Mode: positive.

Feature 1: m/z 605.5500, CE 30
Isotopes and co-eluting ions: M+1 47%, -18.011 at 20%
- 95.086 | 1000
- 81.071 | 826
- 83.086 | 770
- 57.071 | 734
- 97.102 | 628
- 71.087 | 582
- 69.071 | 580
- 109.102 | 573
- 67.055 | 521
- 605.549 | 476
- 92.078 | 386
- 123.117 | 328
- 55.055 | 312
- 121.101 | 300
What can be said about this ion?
C39H73O4+; most likely C39H74O5 as [M+H-H2O]+. No structure assigned. Class: Glycerolipids. RT = 719 s.
Assigned peaks: 55.055 C4H7+; 57.071 C4H9+; 67.055 C5H7+; 69.071 C5H9+; 71.087 C5H11+; 81.071 C6H9+; 83.086 C6H11+; 95.086 C7H11+; 97.102 C7H13+; 109.102 C8H13+; 121.101 C9H13+; 123.117 C9H15+; 605.549 C39H73O4+ (precursor)

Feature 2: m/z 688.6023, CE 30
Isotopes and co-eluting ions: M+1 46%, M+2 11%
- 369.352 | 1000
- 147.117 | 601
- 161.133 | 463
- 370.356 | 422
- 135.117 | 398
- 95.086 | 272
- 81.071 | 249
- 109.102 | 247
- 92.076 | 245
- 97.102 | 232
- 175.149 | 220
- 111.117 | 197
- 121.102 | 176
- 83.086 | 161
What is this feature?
Fragments are those of a cholesteryl ester. Mass fits CE 20:5, C47H74O2, as [M+NH4]+. RT = 721 s.
Assigned peaks: 81.071 C6H9+; 83.086 C6H11+; 95.086 C7H11+; 97.102 C7H13+; 109.102 C8H13+; 111.117 C8H15+; 121.102 C9H13+; 135.117 C10H15+; 147.117 C11H15+; 161.133 C12H17+; 175.149 C13H19+; 369.352 C27H45+

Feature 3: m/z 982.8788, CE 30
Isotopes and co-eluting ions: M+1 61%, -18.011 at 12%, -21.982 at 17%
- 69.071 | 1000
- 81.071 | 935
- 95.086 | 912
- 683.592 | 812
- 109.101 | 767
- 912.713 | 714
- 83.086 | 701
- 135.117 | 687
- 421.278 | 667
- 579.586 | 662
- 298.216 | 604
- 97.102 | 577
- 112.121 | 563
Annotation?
C63H116NO6+; most likely C63H112O6 as [M+NH4]+. No structure assigned. Class: Glycerolipids. RT = 723 s.
Assigned peaks: 69.071 C5H9+; 81.071 C6H9+; 83.086 C6H11+; 95.086 C7H11+; 97.102 C7H13+; 109.101 C8H13+; 135.117 C10H15+

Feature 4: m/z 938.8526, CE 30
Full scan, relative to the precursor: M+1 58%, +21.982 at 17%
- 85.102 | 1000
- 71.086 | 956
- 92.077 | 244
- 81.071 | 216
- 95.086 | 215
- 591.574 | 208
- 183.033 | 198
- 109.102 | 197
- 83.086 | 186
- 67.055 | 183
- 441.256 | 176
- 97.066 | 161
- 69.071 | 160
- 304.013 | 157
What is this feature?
Ion formula C61H112NO5+; adduct and structure open. This ion alone may not settle the call. RT = 724 s.
Assigned peaks: 67.055 C5H7+; 69.071 C5H9+; 71.086 C5H11+; 81.071 C6H9+; 83.086 C6H11+; 85.102 C6H13+; 95.086 C7H11+; 97.066 C6H9O+; 109.102 C8H13+; 591.574 C39H75O3+

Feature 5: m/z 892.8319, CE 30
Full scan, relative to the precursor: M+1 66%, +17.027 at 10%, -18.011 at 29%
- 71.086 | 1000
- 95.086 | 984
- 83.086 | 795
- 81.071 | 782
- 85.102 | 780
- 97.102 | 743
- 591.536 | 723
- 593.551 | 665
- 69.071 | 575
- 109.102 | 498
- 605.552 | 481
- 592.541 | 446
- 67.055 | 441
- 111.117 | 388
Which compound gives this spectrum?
Ion formula C56H110NO6+; adduct and structure open. Class: Glycerolipids. RT = 726 s.
Assigned peaks: 67.055 C5H7+; 69.071 C5H9+; 71.086 C5H11+; 81.071 C6H9+; 83.086 C6H11+; 85.102 C6H13+; 95.086 C7H11+; 97.102 C7H13+; 109.102 C8H13+; 111.117 C8H15+; 591.536 C38H71O4+; 605.552 C39H73O4+

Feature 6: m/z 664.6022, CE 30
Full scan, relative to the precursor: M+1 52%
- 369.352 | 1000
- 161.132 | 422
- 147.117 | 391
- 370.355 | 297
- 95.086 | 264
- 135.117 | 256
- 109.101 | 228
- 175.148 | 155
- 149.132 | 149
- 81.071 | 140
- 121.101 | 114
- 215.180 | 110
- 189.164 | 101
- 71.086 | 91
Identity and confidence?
Level 3: CE 18:3 | C45H74O2 | [M+NH4]+. Double-bond position and branching are not determined. RT = 726 s.
Assigned peaks: 71.086 C5H11+; 81.071 C6H9+; 95.086 C7H11+; 109.101 C8H13+; 121.101 C9H13+; 135.117 C10H15+; 147.117 C11H15+; 149.132 C11H17+; 161.132 C12H17+; 175.148 C13H19+; 189.164 C14H21+; 215.180 C16H23+

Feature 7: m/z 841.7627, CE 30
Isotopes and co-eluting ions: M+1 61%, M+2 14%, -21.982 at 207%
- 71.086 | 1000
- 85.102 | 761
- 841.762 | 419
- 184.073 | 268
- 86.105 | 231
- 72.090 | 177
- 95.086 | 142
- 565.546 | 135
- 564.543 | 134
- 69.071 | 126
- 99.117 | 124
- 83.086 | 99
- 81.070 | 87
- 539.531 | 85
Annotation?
Tentative composition C53H102NaO5+. RT = 727 s.
Assigned peaks: 69.071 C5H9+; 71.086 C5H11+; 81.070 C6H9+; 83.086 C6H11+; 85.102 C6H13+; 95.086 C7H11+; 99.117 C7H15+; 184.073 C9H12O4+•; 841.762 C53H102NaO5+ (precursor)

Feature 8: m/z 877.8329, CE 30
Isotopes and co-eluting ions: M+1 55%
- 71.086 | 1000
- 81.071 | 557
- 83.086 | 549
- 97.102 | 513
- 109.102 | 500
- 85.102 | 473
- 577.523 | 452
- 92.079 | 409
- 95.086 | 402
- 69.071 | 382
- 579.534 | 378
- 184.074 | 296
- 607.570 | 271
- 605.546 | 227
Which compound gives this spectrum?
Ion formula C55H109N2O5+; adduct and structure open. This ion alone may not settle the call. RT = 728 s.
Assigned peaks: 69.071 C5H9+; 71.086 C5H11+; 81.071 C6H9+; 83.086 C6H11+; 85.102 C6H13+; 95.086 C7H11+; 97.102 C7H13+; 109.102 C8H13+; 184.074 C9H12O4+•; 577.523 C37H69O4+; 607.570 C39H75O4+

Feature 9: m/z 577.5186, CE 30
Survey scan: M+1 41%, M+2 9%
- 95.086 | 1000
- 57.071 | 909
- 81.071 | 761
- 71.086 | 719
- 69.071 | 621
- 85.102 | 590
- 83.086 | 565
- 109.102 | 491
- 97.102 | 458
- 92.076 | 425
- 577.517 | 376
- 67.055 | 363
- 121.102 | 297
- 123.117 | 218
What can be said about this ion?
Tentative composition C37H69O4+. RT = 728 s.
Assigned peaks: 57.071 C4H9+; 67.055 C5H7+; 69.071 C5H9+; 71.086 C5H11+; 81.071 C6H9+; 83.086 C6H11+; 85.102 C6H13+; 95.086 C7H11+; 97.102 C7H13+; 109.102 C8H13+; 121.102 C9H13+; 123.117 C9H15+; 577.517 C37H69O4+ (precursor)

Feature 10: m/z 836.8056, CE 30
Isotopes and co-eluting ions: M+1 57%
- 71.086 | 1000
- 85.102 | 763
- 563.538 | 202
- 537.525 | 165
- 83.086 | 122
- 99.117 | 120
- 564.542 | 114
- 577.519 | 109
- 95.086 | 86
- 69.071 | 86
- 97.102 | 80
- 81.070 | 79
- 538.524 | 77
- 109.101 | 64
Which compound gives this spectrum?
C53H106NO5+; most likely C53H102O5 as [M+NH4]+. No structure assigned. Class: Glycerolipids. RT = 729 s.
Assigned peaks: 69.071 C5H9+; 71.086 C5H11+; 81.070 C6H9+; 83.086 C6H11+; 85.102 C6H13+; 95.086 C7H11+; 97.102 C7H13+; 99.117 C7H15+; 109.101 C8H13+; 537.525 C35H69O3+

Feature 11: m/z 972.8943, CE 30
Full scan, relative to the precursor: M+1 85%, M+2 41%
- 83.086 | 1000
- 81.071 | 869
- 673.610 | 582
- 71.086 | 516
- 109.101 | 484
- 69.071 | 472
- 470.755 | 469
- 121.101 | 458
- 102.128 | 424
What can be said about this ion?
Ion formula C62H118NO6+; adduct and structure open. Class: Glycerolipids. RT = 731 s.
Assigned peaks: 69.071 C5H9+; 71.086 C5H11+; 81.071 C6H9+; 83.086 C6H11+; 109.101 C8H13+; 121.101 C9H13+

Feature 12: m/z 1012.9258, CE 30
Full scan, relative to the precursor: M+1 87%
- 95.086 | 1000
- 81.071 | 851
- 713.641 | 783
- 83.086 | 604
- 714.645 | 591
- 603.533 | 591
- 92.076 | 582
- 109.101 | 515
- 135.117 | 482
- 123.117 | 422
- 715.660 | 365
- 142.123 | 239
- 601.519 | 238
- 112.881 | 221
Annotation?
Ion formula C65H122NO6+; adduct and structure open. Class: Glycerolipids. RT = 735 s.
Assigned peaks: 81.071 C6H9+; 83.086 C6H11+; 95.086 C7H11+; 109.101 C8H13+; 123.117 C9H15+; 135.117 C10H15+

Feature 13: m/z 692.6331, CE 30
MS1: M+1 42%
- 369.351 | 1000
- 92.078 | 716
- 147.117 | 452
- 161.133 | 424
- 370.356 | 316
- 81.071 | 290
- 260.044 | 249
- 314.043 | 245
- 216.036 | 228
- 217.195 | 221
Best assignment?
Level 3: CE 20:3 | C47H78O2 | [M+NH4]+. Double-bond position and branching are not determined. RT = 736 s.
Assigned peaks: 81.071 C6H9+; 147.117 C11H15+; 161.133 C12H17+

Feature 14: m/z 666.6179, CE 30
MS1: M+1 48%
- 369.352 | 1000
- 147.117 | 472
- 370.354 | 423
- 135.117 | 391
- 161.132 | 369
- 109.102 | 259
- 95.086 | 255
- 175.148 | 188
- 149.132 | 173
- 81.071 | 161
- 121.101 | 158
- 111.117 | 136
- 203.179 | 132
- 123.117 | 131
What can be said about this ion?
CE 18:2, C45H76O2, [M+NH4]+; cholesteryl ester by its class-specific fragments. RT = 738 s.
Assigned peaks: 81.071 C6H9+; 95.086 C7H11+; 109.102 C8H13+; 111.117 C8H15+; 121.101 C9H13+; 123.117 C9H15+; 135.117 C10H15+; 147.117 C11H15+; 149.132 C11H17+; 175.148 C13H19+

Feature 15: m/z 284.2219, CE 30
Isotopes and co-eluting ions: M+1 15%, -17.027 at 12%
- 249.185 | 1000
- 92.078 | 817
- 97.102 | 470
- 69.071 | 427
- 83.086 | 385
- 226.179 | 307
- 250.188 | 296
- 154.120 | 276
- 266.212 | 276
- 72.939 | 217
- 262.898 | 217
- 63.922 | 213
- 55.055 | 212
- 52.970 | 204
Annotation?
Ion formula C16H30NO3+; adduct and structure open. RT = 740 s.
Assigned peaks: 55.055 C4H7+; 69.071 C5H9+; 83.086 C6H11+; 97.102 C7H13+; 249.185 C16H25O2+; 266.212 C16H28NO2+

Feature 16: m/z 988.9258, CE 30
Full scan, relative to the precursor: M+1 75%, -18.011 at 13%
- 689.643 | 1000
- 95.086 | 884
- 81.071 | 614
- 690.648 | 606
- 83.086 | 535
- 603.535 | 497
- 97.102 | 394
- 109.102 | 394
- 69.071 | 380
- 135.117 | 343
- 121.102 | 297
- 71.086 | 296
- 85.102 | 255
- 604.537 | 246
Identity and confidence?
triacylglycerol; TG 60:2; C63H118O6; [M+NH4]+. RT = 745 s.
Assigned peaks: 69.071 C5H9+; 71.086 C5H11+; 81.071 C6H9+; 83.086 C6H11+; 85.102 C6H13+; 95.086 C7H11+; 97.102 C7H13+; 109.102 C8H13+; 121.102 C9H13+; 135.117 C10H15+

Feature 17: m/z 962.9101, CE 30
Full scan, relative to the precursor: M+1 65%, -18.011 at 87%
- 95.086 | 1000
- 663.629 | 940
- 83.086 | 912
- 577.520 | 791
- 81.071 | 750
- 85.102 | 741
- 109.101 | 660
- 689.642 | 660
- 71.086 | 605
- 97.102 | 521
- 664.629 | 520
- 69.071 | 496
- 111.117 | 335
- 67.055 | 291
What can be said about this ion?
Ion formula C61H120NO6+; adduct and structure open. Class: Glycerolipids. RT = 745 s.
Assigned peaks: 67.055 C5H7+; 69.071 C5H9+; 71.086 C5H11+; 81.071 C6H9+; 83.086 C6H11+; 85.102 C6H13+; 95.086 C7H11+; 97.102 C7H13+; 109.101 C8H13+; 111.117 C8H15+; 577.520 C37H69O4+; 663.629 C43H83O4+; 664.629 C42H82NO4+

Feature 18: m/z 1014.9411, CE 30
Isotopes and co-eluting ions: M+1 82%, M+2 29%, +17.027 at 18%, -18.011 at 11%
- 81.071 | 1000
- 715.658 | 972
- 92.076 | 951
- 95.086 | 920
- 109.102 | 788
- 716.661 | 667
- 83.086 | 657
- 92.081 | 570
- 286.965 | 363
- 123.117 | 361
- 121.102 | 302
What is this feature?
C65H124NO6+; most likely C65H120O6 as [M+NH4]+. No structure assigned. Class: Glycerolipids. RT = 747 s.
Assigned peaks: 81.071 C6H9+; 83.086 C6H11+; 95.086 C7H11+; 109.102 C8H13+; 121.102 C9H13+; 123.117 C9H15+

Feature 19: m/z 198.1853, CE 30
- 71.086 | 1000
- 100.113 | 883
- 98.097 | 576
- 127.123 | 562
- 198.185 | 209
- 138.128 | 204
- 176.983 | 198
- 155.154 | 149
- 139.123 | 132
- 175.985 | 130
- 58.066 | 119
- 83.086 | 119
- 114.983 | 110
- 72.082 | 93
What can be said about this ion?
C12H24NO+; most likely C12H23NO as [M+H]+. No structure assigned. RT = 749 s.
Assigned peaks: 58.066 C3H8N+; 71.086 C5H11+; 72.082 C4H10N+; 83.086 C6H11+; 98.097 C6H12N+; 100.113 C6H14N+; 138.128 C9H16N+; 198.185 C12H24NO+ (precursor)

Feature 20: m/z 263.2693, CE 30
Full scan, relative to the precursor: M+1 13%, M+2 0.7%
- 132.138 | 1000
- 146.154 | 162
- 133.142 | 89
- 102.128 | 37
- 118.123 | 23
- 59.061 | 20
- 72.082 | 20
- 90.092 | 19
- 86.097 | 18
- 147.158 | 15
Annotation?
Ion formula C14H35N2O2+; adduct and structure open. Class: Organonitrogen compounds. This ion alone may not settle the call. RT = 757 s.
Assigned peaks: 132.138 C7H18NO+; 146.154 C8H20NO+

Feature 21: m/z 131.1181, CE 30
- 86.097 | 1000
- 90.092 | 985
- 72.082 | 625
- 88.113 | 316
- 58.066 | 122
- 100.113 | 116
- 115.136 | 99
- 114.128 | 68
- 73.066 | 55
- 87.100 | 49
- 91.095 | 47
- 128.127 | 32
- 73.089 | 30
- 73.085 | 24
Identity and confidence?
Ion formula C6H15N2O+; adduct and structure open. Class: Organonitrogen compounds. RT = 759 s.
Assigned peaks: 58.066 C3H8N+; 72.082 C4H10N+; 73.066 C4H9O+; 86.097 C5H12N+; 88.113 C5H14N+; 90.092 C4H12NO+

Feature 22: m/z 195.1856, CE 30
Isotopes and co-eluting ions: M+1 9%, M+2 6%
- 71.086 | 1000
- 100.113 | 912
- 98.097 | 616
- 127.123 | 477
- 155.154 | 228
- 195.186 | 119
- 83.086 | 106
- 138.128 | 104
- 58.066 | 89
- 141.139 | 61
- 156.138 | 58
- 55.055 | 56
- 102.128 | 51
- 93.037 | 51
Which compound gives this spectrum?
Ion formula C12H23N2+; adduct and structure open. RT = 768 s.
Assigned peaks: 55.055 C4H7+; 58.066 C3H8N+; 71.086 C5H11+; 83.086 C6H11+; 98.097 C6H12N+; 100.113 C6H14N+; 102.128 C6H16N+; 127.123 C7H15N2+; 138.128 C9H16N+; 141.139 C8H17N2+; 155.154 C9H19N2+; 195.186 C12H23N2+ (precursor)

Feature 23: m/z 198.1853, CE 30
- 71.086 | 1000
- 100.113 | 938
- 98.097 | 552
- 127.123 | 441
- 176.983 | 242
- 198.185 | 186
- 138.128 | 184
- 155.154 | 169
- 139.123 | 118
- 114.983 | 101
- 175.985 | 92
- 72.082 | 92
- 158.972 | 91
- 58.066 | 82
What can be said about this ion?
C12H24NO+; most likely C12H23NO as [M+H]+. No structure assigned. RT = 773 s.
Assigned peaks: 58.066 C3H8N+; 71.086 C5H11+; 72.082 C4H10N+; 98.097 C6H12N+; 100.113 C6H14N+; 138.128 C9H16N+; 198.185 C12H24NO+ (precursor)

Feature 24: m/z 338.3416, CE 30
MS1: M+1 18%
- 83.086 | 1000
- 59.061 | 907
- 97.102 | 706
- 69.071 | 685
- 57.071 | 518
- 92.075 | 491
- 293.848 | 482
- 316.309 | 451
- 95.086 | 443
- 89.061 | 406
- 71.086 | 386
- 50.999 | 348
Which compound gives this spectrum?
Ion formula C22H44NO+; adduct and structure open. RT = 776 s.
Assigned peaks: 57.071 C4H9+; 69.071 C5H9+; 71.086 C5H11+; 83.086 C6H11+; 95.086 C7H11+; 97.102 C7H13+

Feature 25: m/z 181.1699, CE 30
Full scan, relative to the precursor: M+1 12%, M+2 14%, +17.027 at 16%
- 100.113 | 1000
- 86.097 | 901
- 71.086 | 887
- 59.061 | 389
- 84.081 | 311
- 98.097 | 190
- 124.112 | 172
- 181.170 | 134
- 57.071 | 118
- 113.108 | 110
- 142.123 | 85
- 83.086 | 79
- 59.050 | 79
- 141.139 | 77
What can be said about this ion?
Ion formula C11H21N2+; adduct and structure open. RT = 777 s.
Assigned peaks: 57.071 C4H9+; 59.061 C2H7N2+; 71.086 C5H11+; 83.086 C6H11+; 84.081 C5H10N+; 86.097 C5H12N+; 98.097 C6H12N+; 100.113 C6H14N+; 113.108 C6H13N2+; 124.112 C8H14N+; 141.139 C8H17N2+; 181.170 C11H21N2+ (precursor)

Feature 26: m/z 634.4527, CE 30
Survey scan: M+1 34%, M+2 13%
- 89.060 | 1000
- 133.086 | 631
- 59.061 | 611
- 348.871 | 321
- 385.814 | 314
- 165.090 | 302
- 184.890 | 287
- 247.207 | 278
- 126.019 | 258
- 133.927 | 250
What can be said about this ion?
Ion formula C33H64NO10+; adduct and structure open. RT = 799 s.
Assigned peaks: 89.060 C4H9O2+; 133.086 C6H13O3+; 247.207 C17H27O+

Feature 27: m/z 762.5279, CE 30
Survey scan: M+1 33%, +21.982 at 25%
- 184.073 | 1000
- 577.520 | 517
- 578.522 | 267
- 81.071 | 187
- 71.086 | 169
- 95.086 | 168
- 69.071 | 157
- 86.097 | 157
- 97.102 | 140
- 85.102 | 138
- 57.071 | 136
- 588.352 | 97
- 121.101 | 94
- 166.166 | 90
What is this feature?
Fragments are those of a phosphatidylserine. Mass fits PS 34:1, C40H76NO10P, as [M+H]+. RT = 811 s.
Assigned peaks: 57.071 C4H9+; 69.071 C5H9+; 71.086 C5H11+; 81.071 C6H9+; 85.102 C6H13+; 95.086 C7H11+; 97.102 C7H13+; 121.101 C9H13+; 577.520 C37H69O4+

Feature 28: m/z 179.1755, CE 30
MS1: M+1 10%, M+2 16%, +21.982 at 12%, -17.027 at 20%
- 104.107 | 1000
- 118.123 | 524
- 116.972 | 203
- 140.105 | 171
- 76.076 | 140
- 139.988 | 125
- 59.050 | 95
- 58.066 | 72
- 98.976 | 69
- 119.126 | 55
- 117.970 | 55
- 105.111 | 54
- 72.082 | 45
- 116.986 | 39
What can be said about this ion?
Ion formula C8H23N2O2+; adduct and structure open. This ion alone may not settle the call. RT = 812 s.
Assigned peaks: 58.066 C3H8N+; 59.050 C3H7O+; 72.082 C4H10N+; 76.076 C3H10NO+; 104.107 C5H14NO+; 118.123 C6H16NO+

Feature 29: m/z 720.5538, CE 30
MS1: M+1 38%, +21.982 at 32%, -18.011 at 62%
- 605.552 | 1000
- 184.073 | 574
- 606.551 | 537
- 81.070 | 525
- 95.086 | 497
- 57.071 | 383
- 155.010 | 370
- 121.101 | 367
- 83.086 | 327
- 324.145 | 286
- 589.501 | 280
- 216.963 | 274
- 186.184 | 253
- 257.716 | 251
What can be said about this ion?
phosphatidylcholine; PC 31:0; C39H78NO8P; [M+H]+. RT = 812 s.
Assigned peaks: 57.071 C4H9+; 81.070 C6H9+; 83.086 C6H11+; 95.086 C7H11+; 121.101 C9H13+; 155.010 C3H8O5P+; 184.073 C5H15NO4P+

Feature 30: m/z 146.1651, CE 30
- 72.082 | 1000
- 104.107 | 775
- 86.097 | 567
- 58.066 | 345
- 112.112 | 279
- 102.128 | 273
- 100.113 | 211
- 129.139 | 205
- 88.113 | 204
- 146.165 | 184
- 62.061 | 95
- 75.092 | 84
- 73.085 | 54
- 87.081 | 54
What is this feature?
C7H20N3+; most likely C7H19N3 as [M+H]+. No structure assigned. Class: Organonitrogen compounds. RT = 814 s.
Candidates for C7H19N3 [M+H]+, with the chance of each: spermidine, NCCCCNCCCN (49%); not listed (51%)
Assigned peaks: 58.066 C3H8N+; 72.082 C4H10N+; 75.092 C3H11N2+; 86.097 C5H12N+; 88.113 C5H14N+; 100.113 C6H14N+; 102.128 C6H16N+; 129.139 C7H17N2+; 146.165 C7H20N3+ (precursor)

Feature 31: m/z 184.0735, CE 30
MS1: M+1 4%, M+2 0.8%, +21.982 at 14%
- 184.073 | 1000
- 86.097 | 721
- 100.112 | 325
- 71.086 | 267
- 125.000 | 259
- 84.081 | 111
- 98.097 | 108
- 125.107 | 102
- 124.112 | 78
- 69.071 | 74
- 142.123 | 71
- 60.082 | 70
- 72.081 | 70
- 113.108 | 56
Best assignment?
Ion formula C5H15NO4P+; adduct and structure open. Possibly formed in the source. RT = 817 s.
Assigned peaks: 60.082 C3H10N+; 69.071 C5H9+; 71.086 C5H11+; 72.081 C4H10N+; 84.081 C5H10N+; 86.097 C5H12N+; 125.000 C2H6O4P+; 184.073 C5H15NO4P+ (precursor)

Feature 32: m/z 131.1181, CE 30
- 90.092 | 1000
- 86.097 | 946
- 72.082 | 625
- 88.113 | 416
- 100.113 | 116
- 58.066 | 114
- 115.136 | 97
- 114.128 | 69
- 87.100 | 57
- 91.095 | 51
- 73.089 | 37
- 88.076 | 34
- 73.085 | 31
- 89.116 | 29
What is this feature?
Ion formula C6H15N2O+; adduct and structure open. Class: Organonitrogen compounds. RT = 848 s.
Assigned peaks: 58.066 C3H8N+; 72.082 C4H10N+; 86.097 C5H12N+; 88.113 C5H14N+; 90.092 C4H12NO+

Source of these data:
Sample origin: Homo sapiens
MS platform: Thermo Q Exactive Orbitrap
Study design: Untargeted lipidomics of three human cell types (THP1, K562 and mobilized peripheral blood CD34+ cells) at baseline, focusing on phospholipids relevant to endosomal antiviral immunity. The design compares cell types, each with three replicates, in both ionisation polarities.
Genotype: IFITM3 overexpression
Strain: THP1
Material: cultured cells
Sample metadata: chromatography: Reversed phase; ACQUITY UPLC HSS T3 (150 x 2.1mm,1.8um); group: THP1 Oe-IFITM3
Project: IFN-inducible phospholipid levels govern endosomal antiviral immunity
